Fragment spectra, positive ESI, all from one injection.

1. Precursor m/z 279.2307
93.071 / 59 [C7H9+]
95.086 / 129 [C7H11+]
109.098 / 56
111.080 / 77 [C7H11O+]
121.104 / 44
135.108 / 65
149.131 / 58 [C11H17+]
151.152 / 53
153.127 / 199 [C10H17O+]
161.124 / 46
163.108 / 54
177.127 / 44 [C12H17O+]
233.226 / 301 [C17H29+ (CH2O2 lost)]
243.197 / 98
251.232 / 49
261.217 / 147
262.224 / 49
279.229 / 999 [C18H31O2+ (precursor)]
Assignment: Ion formula C18H31O2+; adduct and structure open. Elutes at 386 s.

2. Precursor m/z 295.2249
95.083 / 31
99.080 / 79 [C6H11O+]
107.085 / 31
111.080 / 38
137.097 / 30
151.113 / 85 [C10H15O+]
161.133 / 42 [C12H17+]
165.130 / 55
179.143 / 66 [C12H19O+]
189.112 / 153
190.115 / 34
231.212 / 33
241.194 / 30
259.202 / 82
277.215 / 999 [C18H29O2+ (H2O lost)]
278.217 / 148
293.204 / 30
295.226 / 579 [C18H31O3+ (precursor)]
Assignment: Ion formula C18H31O3+; adduct and structure open. Elutes at 248 s.

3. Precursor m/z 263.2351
93.073 / 40
95.072 / 43
95.086 / 40 [C7H11+]
97.100 / 23 [C7H13+]
109.101 / 33 [C8H13+]
133.104 / 22
149.130 / 32
161.134 / 32 [C12H17+]
163.146 / 49 [C12H19+]
165.166 / 34
179.149 / 38
179.182 / 32
189.163 / 23 [C14H21+ (C4H10O lost)]
203.179 / 28 [C15H23+ (C3H8O lost)]
245.227 / 262 [C18H29+ (H2O lost)]
246.199 / 23
246.234 / 79
263.236 / 999 [C18H31O+ (precursor)]
Assignment: Ion formula C18H31O+; adduct and structure open. Elutes at 362 s.

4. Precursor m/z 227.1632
85.004 / 77
99.045 / 125 [C5H7O2+]
109.100 / 255 [C8H13+]
123.084 / 93
123.116 / 105 [C9H15+]
127.068 / 71
127.112 / 656 [C8H15O+]
143.112 / 76
145.105 / 70
149.127 / 69
151.110 / 217 [C10H15O+ (C3H8O2 lost)]
167.140 / 122
169.122 / 91 [C10H17O2+ (C3H6O lost)]
173.129 / 63
191.144 / 143 [C13H19O+ (2 H2O lost)]
209.121 / 148
209.155 / 441 [C13H21O2+ (H2O lost)]
227.162 / 999 [C13H23O3+ (precursor)]
Assignment: Ion formula C13H23O3+; adduct and structure open. Elutes at 176 s.

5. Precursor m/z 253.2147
95.084 / 357 [C7H11+]
97.068 / 198
97.103 / 223
111.118 / 301 [C8H15+]
119.088 / 181
121.105 / 133
125.095 / 126 [C8H13O+]
133.100 / 317 [C10H13+]
151.109 / 120
165.125 / 127 [C11H17O+ (C5H12O lost)]
183.141 / 173
193.194 / 329 [C14H25+ (C2H4O2 lost)]
217.156 / 110
217.195 / 706 [C16H25+ (2 H2O lost)]
218.197 / 139
235.207 / 999 [C16H27O+ (H2O lost)]
236.203 / 254
253.216 / 542 [C16H29O2+ (precursor)]
Assignment: Ion formula C16H29O2+; adduct and structure open. Elutes at 329 s.

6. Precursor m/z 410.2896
95.084 / 35
102.057 / 140
109.102 / 56 [C8H13+]
130.051 / 619 [C5H8NO3+]
131.041 / 41
148.060 / 901 [C5H10NO4+]
149.058 / 42 [C9H9O2+]
245.224 / 167 [C18H29+]
246.232 / 34
263.237 / 262 [C18H31O+]
264.241 / 84
364.281 / 55 [C22H38NO3+ (CH2O2 lost)]
392.269 / 138
393.241 / 37
393.283 / 62
408.270 / 100
408.310 / 99
410.288 / 999 [C23H40NO5+ (precursor)]
Assignment: Likely formula C23H39NO5 ([M+H]+, ion C23H40NO5+). Class: Carboxylic acids and derivatives. Elutes at 314 s.

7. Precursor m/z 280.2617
95.085 / 383 [C7H11+]
97.102 / 111 [C7H13+]
123.117 / 185 [C9H15+]
135.119 / 81 [C10H15+]
137.133 / 114 [C10H17+]
147.117 / 71 [C11H15+]
149.137 / 80
163.143 / 80
175.142 / 85
179.143 / 86 [C12H19O+]
179.176 / 66
193.160 / 68 [C13H21O+ (C5H13N lost)]
209.154 / 72
245.225 / 318 [C18H29+ (H2O + NH3 lost)]
261.211 / 66
263.236 / 598 [C18H31O+ (NH3 lost)]
264.240 / 75
280.261 / 999 [C18H34NO+ (precursor)]
Assignment: Ion formula C18H34NO+; adduct and structure open. Elutes at 338 s.

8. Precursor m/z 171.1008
83.086 / 83 [C6H11+ (C3H4O3 lost)]
91.056 / 21
93.070 / 36
97.101 / 555 [C7H13+ (C2H2O3 lost)]
98.103 / 35
107.087 / 155 [C8H11+ (CH2O2 + H2O lost)]
108.090 / 20
125.096 / 999 [C8H13O+ (CH2O2 lost)]
126.100 / 93
135.083 / 60
143.105 / 91 [C8H15O2+ (CO lost)]
153.094 / 40
171.100 / 77 [C9H15O3+ (precursor)]
Assignment: Ion formula C9H15O3+; adduct and structure open. Elutes at 185 s.

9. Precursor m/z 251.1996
93.074 / 36
95.086 / 95 [C7H11+]
107.087 / 41 [C8H11+]
109.101 / 56 [C8H13+]
111.083 / 41
121.103 / 63 [C9H13+]
125.097 / 256 [C8H13O+]
135.117 / 35 [C10H15+]
153.097 / 55
163.103 / 35
191.174 / 41
205.194 / 137 [C15H25+ (CH2O2 lost)]
206.198 / 50
215.179 / 43 [C16H23+ (2 H2O lost)]
217.196 / 34
233.190 / 210 [C16H25O+ (H2O lost)]
235.205 / 53
251.200 / 999 [C16H27O2+ (precursor)]
Assignment: Ion formula C16H27O2+; adduct and structure open. Elutes at 343 s.

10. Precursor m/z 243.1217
93.069 / 24
99.010 / 36
133.101 / 79 [C10H13+]
151.112 / 57 [C10H15O+ (C2H4O4 lost)]
161.095 / 109 [C11H13O+ (CH6O4 lost)]
171.078 / 25
179.107 / 215 [C11H15O2+ (CH2O2 + H2O lost)]
180.107 / 22
189.091 / 104 [C12H13O2+ (3 H2O lost)]
190.096 / 26
197.054 / 24
197.087 / 25
197.115 / 128 [C11H17O3+ (CH2O2 lost)]
207.100 / 132 [C12H15O3+ (2 H2O lost)]
208.101 / 22
225.112 / 999 [C12H17O4+ (H2O lost)]
226.118 / 132
243.120 / 659 [C12H19O5+ (precursor)]
Assignment: Ion formula C12H19O5+; adduct and structure open. Elutes at 210 s.

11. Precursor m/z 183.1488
109.066 / 16
131.086 / 25
147.086 / 18
153.030 / 27
156.083 / 29
156.138 / 593 [C9H18NO+ (HCN lost)]
157.127 / 24
157.145 / 29
165.087 / 35
165.118 / 21
167.072 / 30
183.148 / 999 [C10H19N2O+ (precursor)]
Assignment: Ion formula C10H19N2O+; adduct and structure open. Elutes at 196 s.

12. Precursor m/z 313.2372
105.034 / 160 [C7H5O+]
105.075 / 121
123.081 / 101 [C8H11O+]
139.116 / 108
149.060 / 999 [C9H9O2+]
151.108 / 73
161.101 / 74
165.126 / 95 [C11H17O+]
173.116 / 345 [C9H17O3+]
181.123 / 89 [C11H17O2+]
275.204 / 153
277.213 / 654 [C18H29O2+ (2 H2O lost)]
293.211 / 228
294.220 / 77
295.226 / 495 [C18H31O3+ (H2O lost)]
296.235 / 189
297.251 / 74
311.204 / 74
Assignment: Ion formula probably C18H33O4+. Elutes at 252 s.

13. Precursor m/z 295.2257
95.087 / 148 [C7H11+]
99.083 / 156
107.085 / 96 [C8H11+]
113.097 / 92 [C7H13O+]
125.096 / 220 [C8H13O+]
133.101 / 128 [C10H13+]
149.132 / 97 [C11H17+]
151.110 / 115
163.111 / 91 [C11H15O+]
189.115 / 205
193.159 / 89 [C13H21O+]
259.203 / 365 [C18H27O+ (2 H2O lost)]
277.214 / 999 [C18H29O2+ (H2O lost)]
278.209 / 252
279.201 / 103
279.232 / 522
293.212 / 223
295.225 / 646 [C18H31O3+ (precursor)]
Assignment: Ion formula C18H31O3+; adduct and structure open. Elutes at 305 s.

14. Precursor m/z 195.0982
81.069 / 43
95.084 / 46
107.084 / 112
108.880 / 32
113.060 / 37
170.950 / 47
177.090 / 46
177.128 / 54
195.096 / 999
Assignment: Unassigned. Elutes at 224 s.

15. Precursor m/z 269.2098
95.087 / 48 [C7H11+]
97.098 / 29
109.100 / 46 [C8H13+]
113.094 / 79
123.121 / 26
135.117 / 22
141.093 / 79 [C8H13O2+]
141.127 / 109 [C9H17O+]
155.106 / 999 [C9H15O2+]
156.107 / 81
205.182 / 25
223.205 / 349 [C15H27O+ (CH2O2 lost)]
224.209 / 34
233.190 / 30
251.145 / 45
251.200 / 409 [C16H27O2+ (H2O lost)]
252.200 / 62
269.210 / 143 [C16H29O3+ (precursor)]
Assignment: Ion formula C16H29O3+; adduct and structure open. Elutes at 341 s.

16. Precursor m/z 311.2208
93.072 / 101
121.103 / 83
123.116 / 85 [C9H15+]
125.097 / 69 [C8H13O+]
139.115 / 78
167.099 / 73
189.114 / 223 [C9H17O4+]
191.141 / 82 [C13H19O+]
257.190 / 94 [C18H25O+ (3 H2O lost)]
265.221 / 78
275.155 / 113
275.200 / 999 [C18H27O2+ (2 H2O lost)]
276.201 / 163
277.211 / 83
293.210 / 715 [C18H29O3+ (H2O lost)]
294.210 / 96
309.200 / 109
311.220 / 393 [C18H31O4+ (precursor)]
Assignment: Ion formula C18H31O4+; adduct and structure open. Elutes at 293 s.

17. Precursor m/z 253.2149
95.084 / 139 [C7H11+]
97.101 / 309 [C7H13+]
99.080 / 72 [C6H11O+]
109.101 / 81 [C8H13+]
111.116 / 179 [C8H15+]
123.115 / 85
133.101 / 120 [C10H13+]
151.148 / 75 [C11H19+]
153.131 / 74
165.125 / 163
179.135 / 93
183.141 / 98
193.197 / 155 [C14H25+ (C2H4O2 lost)]
217.194 / 603 [C16H25+ (2 H2O lost)]
218.195 / 123
235.205 / 999 [C16H27O+ (H2O lost)]
236.208 / 177
253.216 / 514 [C16H29O2+ (precursor)]
Assignment: Ion formula C16H29O2+; adduct and structure open. Elutes at 332 s.

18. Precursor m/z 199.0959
91.046 / 43
91.061 / 41
92.055 / 47
93.069 / 52 [C7H9+]
109.065 / 68 [C7H9O+ (C3H6O3 lost)]
121.065 / 45 [C8H9O+ (C2H6O3 lost)]
135.082 / 108 [C9H11O+ (CH2O2 + H2O lost)]
139.075 / 64 [C8H11O2+ (C2H4O2 lost)]
153.071 / 46
155.035 / 58 [C7H7O4+ (C3H8 lost)]
155.071 / 365 [C8H11O3+ (C2H4O lost)]
157.086 / 239 [C8H13O3+ (C2H2O lost)]
159.095 / 41
163.069 / 82
168.101 / 46
181.085 / 160 [C10H13O3+ (H2O lost)]
182.094 / 102
199.094 / 999 [C10H15O4+ (precursor)]
Assignment: Likely formula C10H14O4 ([M+H]+, ion C10H15O4+). Elutes at 150 s.
Possible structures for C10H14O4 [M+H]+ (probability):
  floverine, COc1cc(OC)cc(OCCO)c1: 0.20
  CC1OCC2=C(CCOC2=O)C1CO: 0.03
  something else: 0.77

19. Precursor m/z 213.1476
79.054 / 72 [C6H7+]
81.068 / 123 [C6H9+]
93.070 / 208 [C7H9+]
95.087 / 150 [C7H11+]
97.098 / 102
105.034 / 72 [C7H5O+]
107.083 / 99
117.063 / 76
121.099 / 107 [C9H13+ (C3H8O3 lost)]
133.097 / 134
135.122 / 76
149.134 / 216 [C11H17+ (CH2O2 + H2O lost)]
159.117 / 200 [C12H15+ (3 H2O lost)]
160.109 / 91
168.151 / 109
177.123 / 197
195.138 / 999 [C12H19O2+ (H2O lost)]
196.144 / 236
Assignment: Ion formula C12H21O3+; adduct and structure open. Elutes at 250 s.

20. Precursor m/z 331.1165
105.033 / 200 [C7H5O+]
121.028 / 177 [C7H5O2+]
149.058 / 899 [C9H9O2+]
150.066 / 41
165.054 / 999 [C9H9O3+]
166.058 / 98
225.047 / 34
279.235 / 23
313.216 / 37
315.124 / 30
329.176 / 20
Assignment: Likely formula C18H18O6 ([M+H]+, ion C18H19O6+). Elutes at 334 s.
Possible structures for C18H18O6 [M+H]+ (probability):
  O=C(OCCOCCOC(=O)c1ccc(O)cc1)c1ccccc1 (in silico): 0.15
  O=C(OCCOCCOC(=O)c1ccccc1O)c1ccccc1 (in silico): 0.03
  something else: 0.82

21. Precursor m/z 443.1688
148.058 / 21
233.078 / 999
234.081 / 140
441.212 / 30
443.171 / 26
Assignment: Ion formula C22H28NaO8+; adduct and structure open. Elutes at 203 s.

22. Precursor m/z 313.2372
107.083 / 117
109.104 / 139
149.060 / 999 [C9H9O2+]
153.126 / 79 [C10H17O+]
171.101 / 93 [C9H15O3+]
179.144 / 137 [C12H19O+]
185.126 / 143
189.114 / 121 [C9H17O4+]
195.140 / 170
213.147 / 84 [C12H21O3+]
275.186 / 101
277.214 / 592 [C18H29O2+ (2 H2O lost)]
279.218 / 188
293.211 / 210
294.209 / 107
295.225 / 322 [C18H31O3+ (H2O lost)]
311.196 / 86
313.240 / 129 [C18H33O4+ (precursor)]
Assignment: Ion formula C18H33O4+; adduct and structure open. Elutes at 302 s.

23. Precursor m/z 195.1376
81.075 / 45
91.054 / 87 [C7H7+]
93.069 / 170 [C7H9+]
94.074 / 39
95.085 / 40 [C7H11+]
97.058 / 36
105.067 / 36
107.087 / 86 [C8H11+ (C4H8O2 lost)]
117.073 / 66
121.103 / 118 [C9H13+ (C3H6O2 lost)]
133.100 / 182 [C10H13+ (C2H6O2 lost)]
135.117 / 151 [C10H15+ (C2H4O2 lost)]
149.131 / 169 [C11H17+ (CH2O2 lost)]
151.109 / 50
159.117 / 155 [C12H15+ (2 H2O lost)]
167.138 / 37
177.127 / 91 [C12H17O+ (H2O lost)]
195.138 / 999 [C12H19O2+ (precursor)]
Assignment: Ion formula C12H19O2+; adduct and structure open. Elutes at 248 s.

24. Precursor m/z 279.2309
81.070 / 138 [C6H9+]
95.085 / 456 [C7H11+]
97.103 / 121 [C7H13+]
109.100 / 158 [C8H13+]
121.099 / 203
123.115 / 85 [C9H15+]
125.129 / 74
135.115 / 165 [C10H15+]
137.131 / 115 [C10H17+]
163.149 / 86 [C12H19+]
167.109 / 73
167.144 / 86 [C11H19O+]
233.226 / 440 [C17H29+ (CH2O2 lost)]
234.232 / 96
243.213 / 126 [C18H27+ (2 H2O lost)]
261.221 / 293 [C18H29O+ (H2O lost)]
262.224 / 93
279.230 / 999 [C18H31O2+ (precursor)]
Assignment: Ion formula C18H31O2+; adduct and structure open. Elutes at 388 s.

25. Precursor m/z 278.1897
91.053 / 51 [C7H7+]
105.070 / 48 [C8H9+]
106.076 / 10
117.069 / 36 [C9H9+]
155.089 / 14
178.075 / 24
179.085 / 43 [C14H11+ (C6H13N lost)]
180.088 / 12
191.084 / 75 [C15H11+ (C5H13N lost)]
193.099 / 17 [C15H13+ (C5H11N lost)]
204.090 / 16
205.100 / 31 [C16H13+ (C4H11N lost)]
207.108 / 12
218.112 / 30
219.112 / 10
233.131 / 237 [C18H17+ (C2H7N lost)]
234.137 / 43
278.188 / 999 [C20H24N+ (precursor)]
Assignment: Ion formula C20H24N+; adduct and structure open. Class: Dibenzocycloheptenes. Elutes at 247 s.

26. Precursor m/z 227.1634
97.064 / 70 [C6H9O+]
99.085 / 130
107.086 / 88 [C8H11+]
109.099 / 238
119.085 / 64 [C9H11+]
123.080 / 240 [C8H11O+]
125.097 / 135 [C8H13O+]
127.111 / 631 [C8H15O+]
133.102 / 61 [C10H13+ (C3H10O3 lost)]
149.135 / 68
151.112 / 258 [C10H15O+ (C3H8O2 lost)]
169.124 / 63 [C10H17O2+ (C3H6O lost)]
173.135 / 97
191.144 / 251 [C13H19O+ (2 H2O lost)]
209.116 / 165
209.151 / 999 [C13H21O2+ (H2O lost)]
210.156 / 104
227.162 / 907 [C13H23O3+ (precursor)]
Assignment: Ion formula C13H23O3+; adduct and structure open. Elutes at 178 s.

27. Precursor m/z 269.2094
93.071 / 78 [C7H9+]
107.086 / 93 [C8H11+]
121.105 / 119
123.118 / 121 [C9H15+]
135.118 / 204 [C10H15+]
139.113 / 76 [C9H15O+]
169.120 / 160 [C10H17O2+]
205.195 / 999 [C15H25+ (CH2O2 + H2O lost)]
206.201 / 136
215.176 / 226
216.175 / 85
223.176 / 138
223.203 / 866 [C15H27O+ (CH2O2 lost)]
224.210 / 262
233.189 / 581 [C16H25O+ (2 H2O lost)]
234.187 / 133
251.199 / 400 [C16H27O2+ (H2O lost)]
252.208 / 128
Assignment: Ion formula C16H29O3+; adduct and structure open. Elutes at 358 s.

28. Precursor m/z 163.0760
105.035 / 491 [C7H5O+ (C3H6O lost)]
106.041 / 122
163.076 / 999 [C10H11O2+ (precursor)]
Assignment: Ion formula C10H11O2+; adduct and structure open. Possibly formed in the source. Elutes at 302 s.

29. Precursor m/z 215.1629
95.085 / 211 [C7H11+]
96.090 / 43
105.072 / 63 [C8H9+]
106.072 / 25
109.101 / 27
119.085 / 95 [C9H11+ (C3H12O3 lost)]
121.099 / 29
133.085 / 34
133.103 / 55 [C10H13+ (C2H10O3 lost)]
135.124 / 22
137.129 / 69
161.130 / 416
179.104 / 40
179.142 / 999 [C12H19O+ (2 H2O lost)]
180.142 / 66
197.155 / 247 [C12H21O2+ (H2O lost)]
198.149 / 29
215.163 / 595 [C12H23O3+ (precursor)]
Assignment: Likely formula C12H22O3 ([M+H]+, ion C12H23O3+). Elutes at 235 s.

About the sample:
Source given for the study: environmental samples
Acquired on: maXis
Material: soil swab near human cadaver
Setting: temperate forest facility
Treatment: cadaver decomposition
Method: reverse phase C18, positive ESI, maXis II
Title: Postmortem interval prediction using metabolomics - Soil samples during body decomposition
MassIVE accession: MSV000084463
